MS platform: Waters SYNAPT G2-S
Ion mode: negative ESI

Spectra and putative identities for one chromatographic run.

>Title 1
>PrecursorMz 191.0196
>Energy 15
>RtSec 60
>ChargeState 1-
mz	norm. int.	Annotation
111.0087	100	C5H3O3- loss of CH4O4
85.0293	25	C4H5O2- loss of C2H2O5
87.0089	19	C3H3O3- loss of C3H4O4
112.0104	6
129.0171	4
191.0189	3	C6H7O7- (precursor)
179.0865	3
108.0452	2
147.0262	2
73.0283	2
108.0211	2
114.0163	2
164.9860	2
174.0567	1
Annotation: C6H8O7, seen as [M-H]-. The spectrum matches Citric acid, O=C(O)CC(O)(CC(=O)O)C(=O)O (MSI level 2).

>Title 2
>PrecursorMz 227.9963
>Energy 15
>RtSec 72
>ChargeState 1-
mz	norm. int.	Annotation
148.0401	100	C8H6NO2- loss of SO3
92.0509	14	C6H6N- loss of C2O5S
152.0720	12
149.0423	12
147.0332	10
120.0466	7	C7H6NO- loss of CO4S
227.9968	6	C8H6NO5S- (precursor)
139.0005	5
141.0658	3
180.9142	3
149.0477	3
121.0502	3
80.9644	2
123.0093	2
Annotation: C8H6NO5S-; most likely C8H7NO5S as [M-H]-. No structure assigned. (p = 0.97).
Possible structures for C8H7NO5S [M-H]- (probability): (2-oxo-1,3-dihydroindol-5-yl) hydrogen sulfate, O=C1Cc2cc(OS(=O)(=O)O)ccc2N1, p=0.22 | (5-hydroxy-1H-indol-6-yl) hydrogen sulfate, O=S(=O)(O)Oc1cc2[nH]ccc2cc1O, p=0.07 | O=C1Cc2ccc(OS(=O)(=O)O)cc2N1 (in silico), p=0.04 | other, p=0.67

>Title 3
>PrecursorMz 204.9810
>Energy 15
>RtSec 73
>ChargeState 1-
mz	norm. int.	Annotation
125.0243	100	C6H5O3- loss of SO3
83.0126	22	C4H3O2- loss of C2H2O4S
69.0356	12	C4H5O- loss of C2O5S
143.0337	8
159.0667	8
99.0473	7
124.0155	7
204.9809	7	C6H5O6S- (precursor)
Annotation: C6H5O6S-; most likely C6H6O6S as [M-H]-. No structure assigned. (p = 0.85)
